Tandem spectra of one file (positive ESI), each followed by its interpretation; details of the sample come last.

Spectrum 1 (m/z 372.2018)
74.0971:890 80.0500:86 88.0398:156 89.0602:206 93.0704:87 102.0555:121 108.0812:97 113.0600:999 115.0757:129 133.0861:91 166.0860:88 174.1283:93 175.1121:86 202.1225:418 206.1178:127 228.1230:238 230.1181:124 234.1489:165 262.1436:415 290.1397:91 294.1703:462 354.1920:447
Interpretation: The ion is C18H30NO7+. Likely class: Carboxylic acids and derivatives. Confidence 0.97. Eluted at 207 s.
Peak assignments: 74.0971: C4H12N+ | 80.0500: C5H6N+ | 88.0398: C3H6NO2+ | 89.0602: C4H9O2+ | 93.0704: C7H9+ | 102.0555: C4H8NO2+ | 108.0812: C7H10N+ | 113.0600: C6H9O2+ | 115.0757: C6H11O2+ | 133.0861: C6H13O3+ | 166.0860: C9H12NO2+ | 174.1283: C12H16N+ | 175.1121: C12H15O+ | 202.1225: C13H16NO+ | 206.1178: C12H16NO2+ | 228.1230: C11H18NO4+ | 234.1489: C14H20NO2+ | 262.1436: C15H20NO3+ | 290.1397: C16H20NO4+ (C2H10O3 lost) | 294.1703: C16H24NO4+ (C2H6O3 lost) | 354.1920: C18H28NO6+ (H2O lost)

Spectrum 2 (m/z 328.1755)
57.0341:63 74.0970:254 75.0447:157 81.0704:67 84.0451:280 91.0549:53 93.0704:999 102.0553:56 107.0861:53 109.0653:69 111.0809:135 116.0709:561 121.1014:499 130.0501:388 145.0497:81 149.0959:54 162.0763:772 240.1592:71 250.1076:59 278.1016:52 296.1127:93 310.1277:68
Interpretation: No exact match. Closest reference: a known compound, CC(=CCNC(CCC(=O)O)C(=O)O)CCC=C(C)C(=O)O ([M+H]+ 314.1598), shifted by +14.0157 (+CH2). That gives C16H25NO6 ([M+H]+). Suggests one more CH2 (methylated form or homolog). Treat the relationship as a lead only. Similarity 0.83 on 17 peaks. Eluted at 207 s.
Peak assignments: 75.0447: C3H7O2+ | 81.0704: C6H9+ | 84.0451: C4H6NO+ | 91.0549: C7H7+ | 93.0704: C7H9+ | 102.0553: C4H8NO2+ | 107.0861: C8H11+ | 109.0653: C7H9O+ | 111.0809: C7H11O+ | 116.0709: C5H10NO2+ | 121.1014: C9H13+ | 130.0501: C5H8NO3+ | 149.0959: C10H13O+ | 162.0763: C6H12NO4+

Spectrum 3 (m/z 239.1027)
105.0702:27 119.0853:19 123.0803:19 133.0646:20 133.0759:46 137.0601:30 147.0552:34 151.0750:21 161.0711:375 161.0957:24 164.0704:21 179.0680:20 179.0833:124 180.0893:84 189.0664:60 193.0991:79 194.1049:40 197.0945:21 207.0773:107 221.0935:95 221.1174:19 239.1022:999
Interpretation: The ion is C11H15N2O4+. Confidence 1.00. Eluted at 208 s.
Peak assignments: 105.0702: C8H9+ | 119.0853: C9H11+ | 123.0803: C8H11O+ | 133.0646: C9H9O+ | 133.0759: C8H9N2+ | 137.0601: C8H9O2+ | 147.0552: C8H7N2O+ (C3H8O3 lost) | 151.0750: C9H11O2+ (C2H4N2O2 lost) | 161.0711: C9H9N2O+ (C2H6O3 lost) | 164.0704: C9H10NO2+ (C2H5NO2 lost) | 180.0893: C9H12N2O2+• | 189.0664: C10H9N2O2+ (CH6O2 lost) | 194.1049: C10H14N2O2+• | 207.0773: C10H11N2O3+ (CH4O lost) | 221.0935: C11H13N2O3+ (H2O lost) | 239.1022: C11H15N2O4+ precursor

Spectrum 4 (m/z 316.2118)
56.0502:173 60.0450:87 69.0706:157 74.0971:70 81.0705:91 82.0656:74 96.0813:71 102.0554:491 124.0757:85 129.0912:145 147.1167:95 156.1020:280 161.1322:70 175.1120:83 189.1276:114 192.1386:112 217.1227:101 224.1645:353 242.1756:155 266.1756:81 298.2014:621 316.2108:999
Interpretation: Ion C16H30NO5+, likely [M+H]+ of C16H29NO5; structure open. Confidence 0.84. Eluted at 208 s.
Peak assignments: 56.0502: C3H6N+ | 60.0450: C2H6NO+ | 69.0706: C5H9+ | 74.0971: C4H12N+ | 81.0705: C6H9+ | 82.0656: C5H8N+ | 96.0813: C6H10N+ | 102.0554: C4H8NO2+ | 124.0757: C7H10NO+ | 129.0912: C7H13O2+ | 147.1167: C11H15+ | 156.1020: C8H14NO2+ | 161.1322: C12H17+ | 189.1276: C13H17O+ | 217.1227: C14H17O2+ (C2H13NO3 lost) | 224.1645: C13H22NO2+ (C3H8O3 lost) | 242.1756: C13H24NO3+ (C3H6O2 lost) | 266.1756: C15H24NO3+ (CH6O2 lost) | 298.2014: C16H28NO4+ (H2O lost) | 316.2108: C16H30NO5+ precursor

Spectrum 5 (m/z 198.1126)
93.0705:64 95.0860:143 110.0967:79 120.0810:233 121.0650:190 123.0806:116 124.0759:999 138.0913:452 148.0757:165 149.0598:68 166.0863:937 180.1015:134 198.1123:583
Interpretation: The ion is C10H16NO3+. Confidence 1.00. Eluted at 210 s.
Peak assignments: 93.0705: C7H9+ | 95.0860: C7H11+ | 110.0967: C7H12N+ (C3H4O3 lost) | 120.0810: C8H10N+ (C2H6O3 lost) | 121.0650: C8H9O+ (C2H7NO2 lost) | 123.0806: C8H11O+ (C2H5NO2 lost) | 124.0759: C7H10NO+ (C3H6O2 lost) | 138.0913: C8H12NO+ (C2H4O2 lost) | 148.0757: C9H10NO+ (CH6O2 lost) | 149.0598: C9H9O2+ (CH7NO lost) | 166.0863: C9H12NO2+ (CH4O lost) | 180.1015: C10H14NO2+ (H2O lost) | 198.1123: C10H16NO3+ precursor

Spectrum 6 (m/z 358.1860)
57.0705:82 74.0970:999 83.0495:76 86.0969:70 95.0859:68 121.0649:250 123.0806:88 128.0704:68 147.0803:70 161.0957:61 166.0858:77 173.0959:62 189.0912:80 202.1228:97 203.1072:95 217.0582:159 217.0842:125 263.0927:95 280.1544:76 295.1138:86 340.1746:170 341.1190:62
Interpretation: Best ion formula, uncertain: C17H28NO7+. Confidence 0.87. Eluted at 211 s.
Peak assignments: 57.0705: C4H9+ | 74.0970: C4H12N+ | 83.0495: C5H7O+ | 86.0969: C5H12N+ | 95.0859: C7H11+ | 121.0649: C8H9O+ | 123.0806: C8H11O+ | 128.0704: C6H10NO2+ | 147.0803: C10H11O+ | 161.0957: C11H13O+ | 166.0858: C9H12NO2+ | 173.0959: C12H13O+ | 189.0912: C12H13O2+ | 217.0582: C8H11NO6+• | 263.0927: C14H15O5+ (C3H13NO2 lost) | 280.1544: C15H22NO4+ (C2H6O3 lost)

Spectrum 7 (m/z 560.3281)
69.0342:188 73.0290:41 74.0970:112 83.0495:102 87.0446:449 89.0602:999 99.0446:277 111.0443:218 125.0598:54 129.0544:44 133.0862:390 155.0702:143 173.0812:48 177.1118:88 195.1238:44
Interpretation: Ion C24H50NO13+, likely [M+NH4]+ of C24H46O13; structure open. Confidence 0.98. Eluted at 211 s.
Peak assignments: 69.0342: C4H5O+ | 73.0290: C3H5O2+ | 83.0495: C5H7O+ | 87.0446: C4H7O2+ | 89.0602: C4H9O2+ | 99.0446: C5H7O2+ | 111.0443: C6H7O2+ | 125.0598: C7H9O2+ | 129.0544: C6H9O3+ | 133.0862: C6H13O3+ | 155.0702: C8H11O3+ | 173.0812: C8H13O4+ | 177.1118: C8H17O4+ | 195.1238: C8H19O5+

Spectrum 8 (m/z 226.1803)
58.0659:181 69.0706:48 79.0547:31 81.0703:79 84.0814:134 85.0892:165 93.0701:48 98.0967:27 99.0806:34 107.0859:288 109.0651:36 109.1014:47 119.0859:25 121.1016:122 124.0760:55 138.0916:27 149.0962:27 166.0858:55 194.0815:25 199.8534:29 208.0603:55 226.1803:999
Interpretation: The ion is C13H24NO2+. Confidence 0.98. Eluted at 211 s.
Peak assignments: 58.0659: C3H8N+ | 69.0706: C5H9+ | 79.0547: C6H7+ | 81.0703: C6H9+ | 84.0814: C5H10N+ | 93.0701: C7H9+ | 98.0967: C6H12N+ | 99.0806: C6H11O+ | 107.0859: C8H11+ | 109.0651: C7H9O+ | 109.1014: C8H13+ | 119.0859: C9H11+ | 121.1016: C9H13+ | 124.0760: C7H10NO+ | 138.0916: C8H12NO+ (C5H12O lost) | 149.0962: C10H13O+ (C3H11NO lost) | 226.1803: C13H24NO2+ precursor

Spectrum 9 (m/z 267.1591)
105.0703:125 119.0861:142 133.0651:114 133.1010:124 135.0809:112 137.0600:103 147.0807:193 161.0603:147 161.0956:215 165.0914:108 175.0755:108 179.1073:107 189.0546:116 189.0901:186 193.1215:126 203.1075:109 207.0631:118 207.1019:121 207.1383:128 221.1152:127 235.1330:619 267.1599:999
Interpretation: The ion is C15H23O4+. Confidence 1.00. Eluted at 211 s.
Peak assignments: 105.0703: C8H9+ | 119.0861: C9H11+ | 133.0651: C9H9O+ | 133.1010: C10H13+ | 135.0809: C9H11O+ | 137.0600: C8H9O2+ | 147.0807: C10H11O+ | 161.0956: C11H13O+ | 165.0914: C10H13O2+ | 179.1073: C11H15O2+ (C4H8O2 lost) | 203.1075: C13H15O2+ (C2H8O2 lost) | 207.1019: C12H15O3+ (C3H8O lost) | 207.1383: C13H19O2+ (C2H4O2 lost) | 235.1330: C14H19O3+ (CH4O lost) | 267.1599: C15H23O4+ precursor

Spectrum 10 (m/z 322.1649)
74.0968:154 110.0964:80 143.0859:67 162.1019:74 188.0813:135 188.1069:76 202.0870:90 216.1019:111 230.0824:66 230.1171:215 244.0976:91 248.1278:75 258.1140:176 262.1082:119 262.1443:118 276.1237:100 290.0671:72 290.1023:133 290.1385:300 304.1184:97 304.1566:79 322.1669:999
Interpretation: The ion is C17H24NO5+. Confidence 0.97. Eluted at 211 s.
Peak assignments: 74.0968: C4H12N+ | 110.0964: C7H12N+ | 143.0859: C11H11+ | 188.1069: C12H14NO+ | 202.0870: C12H12NO2+ | 216.1019: C13H14NO2+ | 230.1171: C14H16NO2+ (C3H8O3 lost) | 244.0976: C14H14NO3+ (C3H10O2 lost) | 248.1278: C14H18NO3+ (C3H6O2 lost) | 258.1140: C15H16NO3+ (C2H8O2 lost) | 262.1082: C14H16NO4+ (C3H8O lost) | 262.1443: C15H20NO3+ (C2H4O2 lost) | 276.1237: C15H18NO4+ (C2H6O lost) | 290.1385: C16H20NO4+ (CH4O lost) | 322.1669: C17H24NO5+ precursor

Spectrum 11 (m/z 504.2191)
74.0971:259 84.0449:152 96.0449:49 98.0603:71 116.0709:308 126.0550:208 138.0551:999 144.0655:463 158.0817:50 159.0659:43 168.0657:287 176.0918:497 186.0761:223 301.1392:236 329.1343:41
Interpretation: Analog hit: (anNAM)-Ae | CC(=O)NC1C2OCC(O2)C(O)C1OC(C)C(=O)NC(C)C(=O)NC(CCC(=O)O)C(=O)O | [M+H]+ | delta +28.0313 | +C2H4. Formula C21H33N3O11, [M+H]+. The formula is firmer than the structure. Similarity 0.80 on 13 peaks. Eluted at 215 s.
Peak assignments: 98.0603: C5H8NO+ | 116.0709: C5H10NO2+ | 126.0550: C6H8NO2+ | 138.0551: C7H8NO2+ | 144.0655: C6H10NO3+ | 158.0817: C7H12NO3+ | 168.0657: C8H10NO3+ | 176.0918: C7H14NO4+ | 186.0761: C8H12NO4+ | 301.1392: C13H21N2O6+ | 329.1343: C14H21N2O7+

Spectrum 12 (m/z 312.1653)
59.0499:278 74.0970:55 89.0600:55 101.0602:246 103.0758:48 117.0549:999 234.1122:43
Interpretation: Ion C12H26NO8+, likely [M+NH4]+ of C12H22O8; structure open. Confidence 0.94. Eluted at 218 s.
Peak assignments: 59.0499: C3H7O+ | 89.0600: C4H9O2+ | 101.0602: C5H9O2+ | 103.0758: C5H11O2+ | 117.0549: C5H9O3+
Ranked candidates for C12H22O8 [M+NH4]+: COC(=O)COCCOCCOCCOCC(=O)OC, p=0.09 | CC(O)C(=O)OCCOCCOCCOC(=O)C(C)O, p=0.08 | O=C(O)CCOCCOCCOCCOCCC(=O)O, p=0.06 | COCC(=O)OCCOCCOCCOC(=O)COC, p=0.04 | something else, p=0.73

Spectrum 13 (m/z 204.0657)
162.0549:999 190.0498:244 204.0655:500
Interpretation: The ion is C11H10NO3+. Likely class: Quinolines and derivatives. Confidence 1.00. Eluted at 219 s.
Peak assignments: 162.0549: C9H8NO2+ (C2H2O lost) | 190.0498: C10H8NO3+ (CH2 lost) | 204.0655: C11H10NO3+ precursor

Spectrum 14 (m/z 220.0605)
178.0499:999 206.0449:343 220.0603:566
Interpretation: Ion C11H10NO4+, likely [M+H]+ of C11H9NO4; structure open. Confidence 0.97. Eluted at 220 s.
Peak assignments: 178.0499: C9H8NO3+ (C2H2O lost) | 206.0449: C10H8NO4+ (CH2 lost) | 220.0603: C11H10NO4+ precursor

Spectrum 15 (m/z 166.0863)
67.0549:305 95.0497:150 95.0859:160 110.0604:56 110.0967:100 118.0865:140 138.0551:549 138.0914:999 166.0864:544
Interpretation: The ion is C9H12NO2+. Confidence 0.99. Eluted at 220 s.
Peak assignments: 67.0549: C5H7+ (C4H5NO2 lost) | 95.0497: C6H7O+ (C3H5NO lost) | 95.0859: C7H11+ (C2HNO2 lost) | 110.0604: C6H8NO+ (C3H4O lost) | 110.0967: C7H12N+ (C2O2 lost) | 138.0551: C7H8NO2+ (C2H4 lost) | 138.0914: C8H12NO+ (CO lost) | 166.0864: C9H12NO2+ precursor
Ranked candidates for C9H13NO3 [M+H-H2O]+: 2-(hex-5-ynoylamino)propanoic acid, C#CCCCC(=O)NC(C)C(=O)O, p=0.31 | something else, p=0.69

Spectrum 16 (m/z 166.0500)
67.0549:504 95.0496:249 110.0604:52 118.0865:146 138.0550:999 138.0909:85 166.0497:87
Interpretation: The ion is C8H8NO3+. Confidence 0.99. Eluted at 222 s.
Peak assignments: 67.0549: C5H7+ (C3HNO3 lost) | 95.0496: C6H7O+ (C2HNO2 lost) | 110.0604: C6H8NO+ (C2O2 lost) | 138.0550: C7H8NO2+ (CO lost) | 166.0497: C8H8NO3+ precursor

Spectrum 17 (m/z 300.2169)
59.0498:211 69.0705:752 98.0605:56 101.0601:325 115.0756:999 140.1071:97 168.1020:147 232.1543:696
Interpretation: The ion is C16H30NO4+. Confidence 0.93. Eluted at 223 s.
Peak assignments: 59.0498: C3H7O+ | 69.0705: C5H9+ | 98.0605: C5H8NO+ | 101.0601: C5H9O2+ | 115.0756: C6H11O2+ | 140.1071: C8H14NO+ | 168.1020: C9H14NO2+ | 232.1543: C11H22NO4+ (C5H8 lost)

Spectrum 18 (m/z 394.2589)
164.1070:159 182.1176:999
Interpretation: The ion is C22H36NO5+. Confidence 0.97. Eluted at 224 s.
Peak assignments: 164.1070: C10H14NO+ | 182.1176: C10H16NO2+

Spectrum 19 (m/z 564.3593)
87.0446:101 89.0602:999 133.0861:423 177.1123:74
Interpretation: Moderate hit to dodecaethylene glycol, OCCOCCOCCOCCOCCOCCOCCOCCOCCOCCOCCOCCO; C24H50O13 as [M+NH4]+. The formula is firmer than the structure. (Organic oxygen compounds / Organooxygen compounds). Eluted at 224 s.
Peak assignments: 87.0446: C4H7O2+ | 89.0602: C4H9O2+ | 133.0861: C6H13O3+ | 177.1123: C8H17O4+

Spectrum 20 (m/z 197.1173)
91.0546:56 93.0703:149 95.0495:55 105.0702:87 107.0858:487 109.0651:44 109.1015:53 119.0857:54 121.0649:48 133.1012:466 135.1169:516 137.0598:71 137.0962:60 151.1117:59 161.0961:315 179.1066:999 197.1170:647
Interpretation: [M+H]+, C11H16O3, CC1(C)CC(O)CC2(C)OC(=O)C=C12, Loliolide [level 2]. Class: Benzofurans. Eluted at 225 s.
Peak assignments: 91.0546: C7H7+ | 93.0703: C7H9+ | 95.0495: C6H7O+ | 105.0702: C8H9+ (C3H8O3 lost) | 107.0858: C8H11+ (C3H6O3 lost) | 109.0651: C7H9O+ (C4H8O2 lost) | 109.1015: C8H13+ (C3H4O3 lost) | 119.0857: C9H11+ (C2H6O3 lost) | 121.0649: C8H9O+ (C3H8O2 lost) | 133.1012: C10H13+ (CH2O2 + H2O lost) | 135.1169: C10H15+ (CH2O3 lost) | 137.0598: C8H9O2+ (C3H8O lost) | 137.0962: C9H13O+ (C2H4O2 lost) | 151.1117: C10H15O+ (CH2O2 lost) | 161.0961: C11H13O+ (2 H2O lost) | 179.1066: C11H15O2+ (H2O lost) | 197.1170: C11H17O3+ precursor

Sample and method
Source given for the study: environmental samples
Mass spectrometer: Q Exactive HF
Preparation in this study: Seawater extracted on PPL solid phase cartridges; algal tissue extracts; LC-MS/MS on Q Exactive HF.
Setting: kelp forest site 1
Extract: PPL solid phase extraction
Water position: Benthos
Material: seawater dissolved organic matter
Study: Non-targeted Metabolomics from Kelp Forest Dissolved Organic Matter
